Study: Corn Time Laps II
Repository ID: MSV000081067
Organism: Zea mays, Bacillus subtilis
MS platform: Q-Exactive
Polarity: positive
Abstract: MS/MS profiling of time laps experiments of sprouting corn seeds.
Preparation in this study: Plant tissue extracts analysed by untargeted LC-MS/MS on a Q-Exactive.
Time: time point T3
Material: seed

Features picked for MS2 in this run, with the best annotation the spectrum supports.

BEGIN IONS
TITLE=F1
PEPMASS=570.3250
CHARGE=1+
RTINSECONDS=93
169.1335 100 C9H17N2O+
197.1284 87 C10H17N2O2+
570.3246 41 C25H44N7O8+ precursor
86.0964 30 C5H12N+
261.1189 30 C9H17N4O5+
147.0763 26 C5H11N2O3+
244.0925 19 C9H14N3O5+
310.2118 15 C16H28N3O3+
374.2032 12 C15H28N5O6+
424.2550 10 C20H34N5O5+
130.0498 10 C5H8NO3+
228.1341 9 C10H18N3O3+
226.0821 9 C9H12N3O4+
227.0660 8 C9H11N2O5+
357.1769 7 C15H25N4O6+
553.2968 5 C25H41N6O8+
133.0605 4 C4H9N2O3+
84.0444 4
101.0709 4
425.2412 4
202.0823 4
183.1123 4
END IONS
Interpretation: C25H44N7O8+; most likely C25H43N7O8 as [M+H]+. No structure assigned. Likely class: Polypeptides. (p = 0.97)

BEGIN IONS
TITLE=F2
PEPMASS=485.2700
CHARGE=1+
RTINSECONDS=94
229.1546 100 C11H21N2O3+
101.0709 42 C4H9N2O+
102.0913 42 C5H12NO+
129.0657 36 C5H9N2O2+
84.0444 35 C4H6NO+
244.1291 29 C10H18N3O4+
128.0818 28 C5H10N3O+
239.1136 28
257.1241 23 C10H17N4O4+
146.0923 22 C5H12N3O2+
86.0964 18 C5H12N+
240.0978 18 C10H14N3O4+
467.2626 17 C21H35N6O6+
211.1187 16
197.1283 14 C10H17N2O2+
227.1028 13
212.1030 13 C9H14N3O3+
196.1439 12 C10H18N3O+
226.1190 11 C10H16N3O3+
147.0762 10 C5H11N2O3+
195.0761 9 C9H11N2O3+
110.0715 8 C5H8N3+
END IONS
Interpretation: C21H37N6O7+; most likely C21H36N6O7 as [M+H]+. No structure assigned. Likely class: Polypeptides. (p = 0.93).
Ranked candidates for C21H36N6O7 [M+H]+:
- CC(C)CC(NC(=O)C(CCC(N)=O)NC(=O)C(N)CCC(N)=O)C(=O)N1CCCC1C(=O)O (in silico) 0.08
- CCC(C)C(NC(=O)C(CCC(N)=O)NC(=O)C(N)CCC(N)=O)C(=O)N1CCCC1C(=O)O (in silico) 0.03
- none of these 0.89

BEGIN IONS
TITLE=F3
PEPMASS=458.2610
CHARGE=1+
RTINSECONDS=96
217.1184 100 C9H17N2O4+
374.1794 57 C15H26N4O7+•
229.1546 47 C11H21N2O3+
261.1593 35 C15H21N2O2+
86.0965 26 C5H12N+
214.1550 24 C10H20N3O2+
200.1279 24 C10H18NO3+
213.1231 23 C10H17N2O3+
196.1445 22 C10H18N3O+
136.0757 20 C8H10NO+
197.1283 20 C10H17N2O2+
404.2169 19
164.1071 19 C10H14NO+
422.1899 14
116.0706 14 C5H10NO2+
84.0445 14 C4H6NO+
101.0710 14 C4H9N2O+
137.0791 14
279.1699 13 C15H23N2O3+
147.0763 13 C5H11N2O3+
185.0921 12 C8H13N2O3+
224.1396 12 C11H18N3O2+
END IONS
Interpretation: C20H36N5O7+; most likely C20H35N5O7 as [M+H]+. No structure assigned. (p = 0.95)

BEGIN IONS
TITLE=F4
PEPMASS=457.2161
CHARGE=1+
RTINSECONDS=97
373.1757 100 C20H25N2O5+
136.0756 60 C8H10NO+
421.1967 31 C21H29N2O7+
403.1861 23 C21H27N2O6+
210.1123 20 C11H16NO3+
295.1648 17 C15H23N2O4+
214.0861 16 C13H12NO2+
280.1173 15 C14H18NO5+
187.0753 11 C12H11O2+
121.0647 10 C8H9O+
107.0490 10 C7H7O+
138.0548 10 C7H8NO2+
439.2071 10 C21H31N2O8+
297.1435 10 C14H21N2O5+
96.0443 9 C5H6NO+
86.0964 8 C5H12N+
120.0807 7 C8H10N+
262.1067 6 C14H16NO4+
327.1698 6 C19H23N2O3+
126.0548 5 C6H8NO2+
218.0812 5 C12H12NO3+
244.0960 5 C14H14NO3+
END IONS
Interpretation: C21H33N2O9+; most likely C21H32N2O9 as [M+H]+. No structure assigned. Likely class: Carboxylic acids and derivatives. (p = 0.93)

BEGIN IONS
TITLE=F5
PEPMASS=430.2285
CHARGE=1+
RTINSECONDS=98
202.0822 100 C7H12N3O4+
229.1547 45 C11H21N2O3+
86.0965 24 C5H12N+
185.0556 15 C7H9N2O4+
157.0608 14 C6H9N2O3+
116.0705 13 C5H10NO2+
315.1654 11 C13H23N4O5+
115.0502 9 C4H7N2O2+
167.0450 6 C7H7N2O3+
174.0874 6 C6H12N3O3+
287.1709 5 C12H23N4O4+
270.1446 4
87.0552 3
184.0717 3
END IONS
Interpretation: C18H32N5O7+; most likely C18H31N5O7 as [M+H]+. No structure assigned. (p = 0.95).
Ranked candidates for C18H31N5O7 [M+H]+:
- CC(C)CC(NC(=O)C(CC(N)=O)NC(=O)C(N)CO)C(=O)N1CCCC1C(=O)O (in silico) 0.06
- CCC(C)C(NC(=O)C(CC(N)=O)NC(=O)C(N)CO)C(=O)N1CCCC1C(=O)O (in silico) 0.05
- none of these 0.89
